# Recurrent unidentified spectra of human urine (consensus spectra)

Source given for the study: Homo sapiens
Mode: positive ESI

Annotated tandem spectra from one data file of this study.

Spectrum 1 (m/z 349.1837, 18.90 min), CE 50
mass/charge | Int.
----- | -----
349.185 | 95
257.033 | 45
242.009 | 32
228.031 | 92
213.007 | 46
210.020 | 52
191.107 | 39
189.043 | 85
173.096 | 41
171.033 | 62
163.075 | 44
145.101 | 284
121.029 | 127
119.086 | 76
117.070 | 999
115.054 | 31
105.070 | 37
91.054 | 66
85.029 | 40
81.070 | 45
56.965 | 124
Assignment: C14H30O8, seen as [M+Na]+; assigned to heptaethylene glycol, OCCOCCOCCOCCOCCOCCOCCO. Likely class: Organooxygen compounds. Another ion of the same compound would help confirm this. Confidence 0.92.
Peak assignments: 81.070: C6H9+; 91.054: C7H7+; 117.070: C9H9+; 119.086: C9H11+; 121.029: C7H5O2+; 145.101: C11H13+; 163.075: C10H11O2+; 173.096: C12H13O+; 349.185: C14H30NaO8+ (precursor)

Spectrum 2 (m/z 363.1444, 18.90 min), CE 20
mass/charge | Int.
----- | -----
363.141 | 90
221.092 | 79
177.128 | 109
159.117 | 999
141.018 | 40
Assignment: Composition C19H23O7+; not identified further. Confidence 0.99.
Peak assignments: 159.117: C12H15+; 177.128: C12H17O+; 363.141: C19H23O7+ (precursor)

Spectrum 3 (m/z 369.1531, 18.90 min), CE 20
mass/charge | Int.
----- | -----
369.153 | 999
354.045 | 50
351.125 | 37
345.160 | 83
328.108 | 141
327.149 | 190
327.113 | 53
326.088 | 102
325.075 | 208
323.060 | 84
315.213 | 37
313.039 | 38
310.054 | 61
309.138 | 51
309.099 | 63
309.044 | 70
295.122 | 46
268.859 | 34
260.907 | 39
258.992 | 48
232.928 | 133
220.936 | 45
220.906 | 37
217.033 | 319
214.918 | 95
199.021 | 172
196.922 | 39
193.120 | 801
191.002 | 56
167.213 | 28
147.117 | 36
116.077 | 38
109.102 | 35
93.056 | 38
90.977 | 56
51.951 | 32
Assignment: Likely formula C16H26O8 ([M+Na]+, ion C16H26NaO8+). Confidence 0.94.
Peak assignments: 109.102: C8H13+; 147.117: C11H15+; 193.120: C10H18NaO2+; 199.021: C6H8NaO6+; 217.033: C6H10NaO7+; 369.153: C16H26NaO8+ (precursor)

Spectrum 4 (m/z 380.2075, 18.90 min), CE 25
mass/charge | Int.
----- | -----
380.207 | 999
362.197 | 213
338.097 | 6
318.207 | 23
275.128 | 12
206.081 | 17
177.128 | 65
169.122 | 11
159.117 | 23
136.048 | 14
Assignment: Ion formula probably C20H30NO6+. Confidence 0.84.
Peak assignments: 159.117: C12H15+; 169.122: C10H17O2+; 177.128: C12H17O+; 206.081: C11H12NO3+; 275.128: C16H19O4+; 318.207: C19H28NO3+; 362.197: C20H28NO5+; 380.207: C20H30NO6+ (precursor)

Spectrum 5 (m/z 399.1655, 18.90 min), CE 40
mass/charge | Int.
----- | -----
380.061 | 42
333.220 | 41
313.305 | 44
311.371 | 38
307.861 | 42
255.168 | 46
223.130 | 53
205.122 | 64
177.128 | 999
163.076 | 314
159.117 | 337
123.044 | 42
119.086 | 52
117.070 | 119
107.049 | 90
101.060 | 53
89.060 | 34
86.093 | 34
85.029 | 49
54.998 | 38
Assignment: Likely formula C19H26O9 ([M+H]+, ion C19H27O9+). Confidence 0.96.
Peak assignments: 85.029: C4H5O2+; 101.060: C5H9O2+; 107.049: C7H7O+; 117.070: C9H9+; 119.086: C9H11+; 123.044: C7H7O2+; 159.117: C12H15+; 163.076: C10H11O2+; 177.128: C12H17O+; 205.122: C13H17O2+

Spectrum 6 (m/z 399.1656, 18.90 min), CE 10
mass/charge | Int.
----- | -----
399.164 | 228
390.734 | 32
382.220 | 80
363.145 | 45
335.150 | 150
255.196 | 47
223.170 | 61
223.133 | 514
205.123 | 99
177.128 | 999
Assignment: Likely formula C19H26O9 ([M+H]+, ion C19H27O9+). Confidence 0.92.
Peak assignments: 177.128: C12H17O+; 205.123: C13H17O2+; 223.133: C13H19O3+; 223.170: C14H23O2+; 335.150: C18H23O6+; 363.145: C19H23O7+; 399.164: C19H27O9+ (precursor)

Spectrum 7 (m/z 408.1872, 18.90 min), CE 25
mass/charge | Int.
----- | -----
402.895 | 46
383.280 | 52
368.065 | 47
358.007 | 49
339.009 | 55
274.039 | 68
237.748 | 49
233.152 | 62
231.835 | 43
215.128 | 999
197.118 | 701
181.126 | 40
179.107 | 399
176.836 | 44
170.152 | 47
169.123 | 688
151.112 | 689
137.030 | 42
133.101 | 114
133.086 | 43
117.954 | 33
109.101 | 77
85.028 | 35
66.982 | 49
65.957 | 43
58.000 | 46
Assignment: Likely formula C17H26O10 ([M+NH4]+, ion C17H30NO10+). Confidence 0.96.
Peak assignments: 109.101: C8H13+; 133.086: C6H13O3+; 133.101: C10H13+; 151.112: C10H15O+; 169.123: C10H17O2+; 179.107: C11H15O2+; 197.118: C11H17O3+; 215.128: C11H19O4+

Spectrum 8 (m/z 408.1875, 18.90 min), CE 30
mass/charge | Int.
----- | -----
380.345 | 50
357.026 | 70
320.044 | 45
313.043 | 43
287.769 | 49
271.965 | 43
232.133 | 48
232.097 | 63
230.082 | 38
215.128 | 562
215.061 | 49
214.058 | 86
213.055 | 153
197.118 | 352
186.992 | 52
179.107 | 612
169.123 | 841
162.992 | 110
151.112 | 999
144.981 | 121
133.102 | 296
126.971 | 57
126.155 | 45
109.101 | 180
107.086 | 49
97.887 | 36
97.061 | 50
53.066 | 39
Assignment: Likely formula C17H26O10 ([M+NH4]+, ion C17H30NO10+). Confidence 0.96.
Peak assignments: 107.086: C8H11+; 109.101: C8H13+; 133.102: C10H13+; 151.112: C10H15O+; 169.123: C10H17O2+; 179.107: C11H15O2+; 197.118: C11H17O3+; 213.055: C13H9O3+; 215.128: C11H19O4+; 232.133: C14H18NO2+

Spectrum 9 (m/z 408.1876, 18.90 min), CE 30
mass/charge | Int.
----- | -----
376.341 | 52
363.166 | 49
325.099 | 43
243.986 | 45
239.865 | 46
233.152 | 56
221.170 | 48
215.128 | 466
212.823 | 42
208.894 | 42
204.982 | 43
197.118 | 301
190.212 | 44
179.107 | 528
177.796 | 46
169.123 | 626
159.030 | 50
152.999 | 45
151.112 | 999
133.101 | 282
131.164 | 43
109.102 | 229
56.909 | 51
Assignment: Likely formula C17H26O10 ([M+NH4]+, ion C17H30NO10+). Confidence 0.96.
Peak assignments: 109.102: C8H13+; 133.101: C10H13+; 151.112: C10H15O+; 159.030: C6H7O5+; 169.123: C10H17O2+; 179.107: C11H15O2+; 197.118: C11H17O3+; 215.128: C11H19O4+; 363.166: C16H27O9+

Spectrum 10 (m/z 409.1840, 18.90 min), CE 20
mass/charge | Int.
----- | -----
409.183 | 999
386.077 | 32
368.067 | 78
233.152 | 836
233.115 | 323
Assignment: Likely formula C19H30O8 ([M+Na]+, ion C19H30NaO8+). Confidence 0.93.
Peak assignments: 233.115: C12H18NaO3+; 233.152: C13H22NaO2+; 409.183: C19H30NaO8+ (precursor)

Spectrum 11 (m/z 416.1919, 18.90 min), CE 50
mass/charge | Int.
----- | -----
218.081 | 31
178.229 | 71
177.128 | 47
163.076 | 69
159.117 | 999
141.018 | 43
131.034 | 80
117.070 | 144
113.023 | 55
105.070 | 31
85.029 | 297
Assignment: Likely formula C19H26O9 ([M+NH4]+, ion C19H30NO9+). Confidence 0.95.
Peak assignments: 85.029: C4H5O2+; 113.023: C5H5O3+; 117.070: C9H9+; 131.034: C5H7O4+; 141.018: C6H5O4+; 159.117: C12H15+; 163.076: C10H11O2+; 177.128: C12H17O+

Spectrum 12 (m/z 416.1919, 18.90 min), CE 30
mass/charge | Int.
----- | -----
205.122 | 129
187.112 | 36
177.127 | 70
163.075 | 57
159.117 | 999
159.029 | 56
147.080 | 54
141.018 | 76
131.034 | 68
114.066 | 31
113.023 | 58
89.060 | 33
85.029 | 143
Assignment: Likely formula C19H26O9 ([M+NH4]+, ion C19H30NO9+). Confidence 0.96.
Peak assignments: 85.029: C4H5O2+; 113.023: C5H5O3+; 131.034: C5H7O4+; 141.018: C6H5O4+; 147.080: C10H11O+; 159.029: C6H7O5+; 159.117: C12H15+; 163.075: C10H11O2+; 177.127: C12H17O+; 205.122: C13H17O2+

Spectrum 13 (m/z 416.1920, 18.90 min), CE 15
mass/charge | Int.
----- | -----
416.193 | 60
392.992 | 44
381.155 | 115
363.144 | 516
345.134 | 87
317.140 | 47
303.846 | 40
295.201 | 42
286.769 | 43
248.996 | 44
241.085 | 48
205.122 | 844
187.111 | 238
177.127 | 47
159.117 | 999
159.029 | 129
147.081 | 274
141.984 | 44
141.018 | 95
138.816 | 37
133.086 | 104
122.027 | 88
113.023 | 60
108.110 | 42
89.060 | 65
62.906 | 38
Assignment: Likely formula C19H26O9 ([M+NH4]+, ion C19H30NO9+). Confidence 0.94.
Peak assignments: 89.060: C4H9O2+; 113.023: C5H5O3+; 133.086: C6H13O3+; 141.018: C6H5O4+; 147.081: C10H11O+; 159.029: C6H7O5+; 159.117: C12H15+; 187.111: C13H15O+; 205.122: C13H17O2+; 345.134: C19H21O6+; 363.144: C19H23O7+; 381.155: C19H25O8+; 416.193: C19H30NO9+ (precursor)

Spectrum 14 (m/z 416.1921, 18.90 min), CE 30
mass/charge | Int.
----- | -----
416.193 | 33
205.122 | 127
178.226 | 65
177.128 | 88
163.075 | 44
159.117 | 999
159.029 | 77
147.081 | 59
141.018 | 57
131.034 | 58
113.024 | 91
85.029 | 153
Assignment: Likely formula C19H26O9 ([M+NH4]+, ion C19H30NO9+). Confidence 0.97.
Peak assignments: 85.029: C4H5O2+; 113.024: C5H5O3+; 131.034: C5H7O4+; 141.018: C6H5O4+; 147.081: C10H11O+; 159.029: C6H7O5+; 159.117: C12H15+; 163.075: C10H11O2+; 177.128: C12H17O+; 205.122: C13H17O2+; 416.193: C19H30NO9+ (precursor)

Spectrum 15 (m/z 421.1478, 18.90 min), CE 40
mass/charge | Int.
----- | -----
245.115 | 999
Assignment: Composition C19H26NaO9+; not identified further. Confidence 0.95.
Peak assignments: 245.115: C13H18NaO3+

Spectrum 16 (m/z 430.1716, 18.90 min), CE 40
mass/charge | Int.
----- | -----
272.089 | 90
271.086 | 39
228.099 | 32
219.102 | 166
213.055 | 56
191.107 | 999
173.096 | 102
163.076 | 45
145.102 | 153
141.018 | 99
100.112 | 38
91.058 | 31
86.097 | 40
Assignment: Likely formula C19H24O10 ([M+NH4]+, ion C19H28NO10+). Confidence 0.95.
Candidates for C19H24O10 [M+NH4]+, with the chance of each: CC(Cc1ccc(C(C)C(=O)OC2OC(C(=O)O)C(O)C(O)C2O)cc1)C(=O)O, p=0.35; CC(Cc1ccc(C(C)C(=O)O)cc1)C(=O)OC1OC(C(=O)O)C(O)C(O)C1O (in silico), p=0.04; something else, p=0.61
Peak assignments: 141.018: C6H5O4+; 145.102: C11H13+; 163.076: C10H11O2+; 173.096: C12H13O+; 191.107: C12H15O2+; 213.055: C13H9O3+; 219.102: C13H15O3+

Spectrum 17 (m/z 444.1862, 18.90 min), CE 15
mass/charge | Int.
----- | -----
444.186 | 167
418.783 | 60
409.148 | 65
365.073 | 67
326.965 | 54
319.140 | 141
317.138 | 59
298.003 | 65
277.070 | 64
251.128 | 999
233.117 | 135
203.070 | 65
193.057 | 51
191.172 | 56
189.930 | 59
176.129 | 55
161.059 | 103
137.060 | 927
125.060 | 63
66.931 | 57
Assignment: Likely formula C20H26O10 ([M+NH4]+, ion C20H30NO10+). Likely class: Organooxygen compounds. Confidence 0.96.
Peak assignments: 125.060: C7H9O2+; 137.060: C8H9O2+; 161.059: C10H9O2+; 176.129: C8H18NO3+; 233.117: C14H17O3+; 251.128: C14H19O4+; 317.138: C18H21O5+; 319.140: C14H23O8+; 444.186: C20H30NO10+ (precursor)

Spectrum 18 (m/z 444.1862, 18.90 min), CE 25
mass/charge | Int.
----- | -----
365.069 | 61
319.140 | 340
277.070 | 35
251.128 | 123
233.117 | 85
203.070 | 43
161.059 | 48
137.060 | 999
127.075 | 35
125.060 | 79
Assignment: Likely formula C20H26O10 ([M+NH4]+, ion C20H30NO10+). Likely class: Organooxygen compounds. Confidence 0.98.
Peak assignments: 125.060: C7H9O2+; 137.060: C8H9O2+; 161.059: C10H9O2+; 203.070: C12H11O3+; 233.117: C14H17O3+; 251.128: C14H19O4+; 319.140: C14H23O8+
